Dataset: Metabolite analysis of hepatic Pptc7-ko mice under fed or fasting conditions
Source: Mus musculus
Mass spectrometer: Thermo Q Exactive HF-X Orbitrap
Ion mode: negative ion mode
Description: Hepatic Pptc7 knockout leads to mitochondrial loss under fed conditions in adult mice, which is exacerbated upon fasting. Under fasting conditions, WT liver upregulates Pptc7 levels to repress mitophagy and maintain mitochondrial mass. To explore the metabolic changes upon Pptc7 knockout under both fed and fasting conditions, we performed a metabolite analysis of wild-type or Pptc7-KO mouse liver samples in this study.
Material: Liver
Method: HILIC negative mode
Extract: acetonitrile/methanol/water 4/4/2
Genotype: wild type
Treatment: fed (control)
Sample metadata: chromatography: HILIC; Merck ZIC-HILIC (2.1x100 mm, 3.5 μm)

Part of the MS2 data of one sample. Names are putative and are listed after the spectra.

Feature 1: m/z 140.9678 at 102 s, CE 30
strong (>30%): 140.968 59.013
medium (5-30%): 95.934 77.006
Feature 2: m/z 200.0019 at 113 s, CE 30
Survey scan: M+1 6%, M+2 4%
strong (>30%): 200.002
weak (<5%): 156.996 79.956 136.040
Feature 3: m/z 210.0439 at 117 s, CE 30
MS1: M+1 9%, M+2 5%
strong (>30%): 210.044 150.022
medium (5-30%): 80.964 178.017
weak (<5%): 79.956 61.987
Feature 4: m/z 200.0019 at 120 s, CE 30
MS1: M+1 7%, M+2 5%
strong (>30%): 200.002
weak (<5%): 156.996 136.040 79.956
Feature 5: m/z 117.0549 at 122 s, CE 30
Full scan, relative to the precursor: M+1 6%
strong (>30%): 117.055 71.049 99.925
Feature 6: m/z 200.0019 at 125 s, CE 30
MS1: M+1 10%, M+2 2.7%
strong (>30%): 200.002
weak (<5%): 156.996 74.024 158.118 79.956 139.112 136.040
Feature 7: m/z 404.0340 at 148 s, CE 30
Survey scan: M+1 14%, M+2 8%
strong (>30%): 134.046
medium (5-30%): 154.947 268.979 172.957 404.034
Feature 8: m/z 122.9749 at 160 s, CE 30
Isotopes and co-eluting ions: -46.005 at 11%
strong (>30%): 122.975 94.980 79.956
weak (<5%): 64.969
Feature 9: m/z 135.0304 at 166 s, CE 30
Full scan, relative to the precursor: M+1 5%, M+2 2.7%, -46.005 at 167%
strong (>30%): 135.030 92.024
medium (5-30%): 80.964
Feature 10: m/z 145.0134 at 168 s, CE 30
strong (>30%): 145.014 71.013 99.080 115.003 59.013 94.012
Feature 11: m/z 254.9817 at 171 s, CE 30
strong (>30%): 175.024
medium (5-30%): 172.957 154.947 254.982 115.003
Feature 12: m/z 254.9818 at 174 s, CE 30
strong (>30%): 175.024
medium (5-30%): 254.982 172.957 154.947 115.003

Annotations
1 (140.9678): Composition C2H5O3S2-; not identified further. Confidence 0.91.
Fragment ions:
m/z 59.013 C2H3O2-
m/z 77.006 C2H5OS-
m/z 140.968 C2H5O3S2- (precursor)
2 (200.0019): Ion C7H6NO4S-, likely [M-H]- of C7H7NO4S; structure open.
Fragment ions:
m/z 136.040 C7H6NO2-
m/z 156.996 C6H5O3S-
m/z 200.002 C7H6NO4S- (precursor)
Chance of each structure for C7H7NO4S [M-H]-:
0.12 2-carbamoylbenzenesulfonic acid, NC(=O)c1ccccc1S(=O)(=O)O
0.11 3-carbamoylbenzene-1-sulfonic acid, NC(=O)c1cccc(S(=O)(=O)O)c1
0.04 4-carbamoylbenzenesulfonic acid, NC(=O)c1ccc(S(=O)(=O)O)cc1
0.73 none of these
3 (210.0439): Composition C6H12NO5S-; not identified further.
Fragment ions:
m/z 80.964 HO3S-
m/z 150.022 C4H8NO3S-
m/z 178.017 C5H8NO4S-
m/z 210.044 C6H12NO5S- (precursor)
4 (200.0019): Ion C7H6NO4S-, likely [M-H]- of C7H7NO4S; structure open. Likely class: Benzene and substituted derivatives. Confidence 1.00.
Fragment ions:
m/z 136.040 C7H6NO2-
m/z 156.996 C6H5O3S-
m/z 200.002 C7H6NO4S- (precursor)
Chance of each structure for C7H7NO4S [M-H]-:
0.12 2-carbamoylbenzenesulfonic acid, NC(=O)c1ccccc1S(=O)(=O)O
0.11 3-carbamoylbenzene-1-sulfonic acid, NC(=O)c1cccc(S(=O)(=O)O)c1
0.04 4-carbamoylbenzenesulfonic acid, NC(=O)c1ccc(S(=O)(=O)O)cc1
0.73 none of these
5 (117.0549): Composition C5H9O3-; not identified further. Confidence 0.92.
Fragment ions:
m/z 71.049 C4H7O-
m/z 117.055 C5H9O3- (precursor)
6 (200.0019): Ion C7H6NO4S-, likely [M-H]- of C7H7NO4S; structure open. Likely class: Benzene and substituted derivatives. Confidence 0.92.
Fragment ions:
m/z 136.040 C7H6NO2-
m/z 156.996 C6H5O3S-
m/z 200.002 C7H6NO4S- (precursor)
Chance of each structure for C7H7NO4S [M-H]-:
0.11 3-carbamoylbenzene-1-sulfonic acid, NC(=O)c1cccc(S(=O)(=O)O)c1
0.06 2-carbamoylbenzenesulfonic acid, NC(=O)c1ccccc1S(=O)(=O)O
0.83 none of these
7 (404.0340): Level 4: C12H15N5O7S2 | [M-H]-.
Fragment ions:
m/z 134.046 C5H4N5-
m/z 154.947 C2H3O4S2-
m/z 172.957 C2H5O5S2-
m/z 404.034 C12H14N5O7S2- (precursor)
8 (122.9749): Composition C2H3O4S-; not identified further. Likely class: Organic sulfonic acids and derivatives. Confidence 1.00.
Fragment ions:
m/z 64.969 HO2S-
m/z 94.980 CH3O3S-
m/z 122.975 C2H3O4S- (precursor)
9 (135.0304): Composition C5H3N4O-; not identified further.
Fragment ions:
m/z 92.024 C4H2N3-
m/z 135.030 C5H3N4O- (precursor)
10 (145.0134): Composition C5H5O5-; not identified further. Confidence 0.91.
Fragment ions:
m/z 59.013 C2H3O2-
m/z 71.013 C3H3O2-
m/z 115.003 C4H3O4-
m/z 145.014 C5H5O5- (precursor)
11 (254.9817): Ion C6H7O9S-, likely [M-H]- of C6H8O9S; structure open.
Fragment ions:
m/z 115.003 C4H3O4-
m/z 175.024 C6H7O6-
m/z 254.982 C6H7O9S- (precursor)
Chance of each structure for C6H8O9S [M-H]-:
0.26 ascorbic acid 2-sulfate, O=C1OC(C(O)CO)C(O)=C1OS(=O)(=O)O
0.08 Ascorbic acid 3-sulfate, O=C1OC(C(O)CO)C(OS(=O)(=O)O)=C1O
0.66 none of these
12 (254.9818): Ion C6H7O9S-, likely [M-H]- of C6H8O9S; structure open.
Fragment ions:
m/z 115.003 C4H3O4-
m/z 175.024 C6H7O6-
m/z 254.982 C6H7O9S- (precursor)
Chance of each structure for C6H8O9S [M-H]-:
0.26 ascorbic acid 2-sulfate, O=C1OC(C(O)CO)C(O)=C1OS(=O)(=O)O
0.08 Ascorbic acid 3-sulfate, O=C1OC(C(O)CO)C(OS(=O)(=O)O)=C1O
0.66 none of these
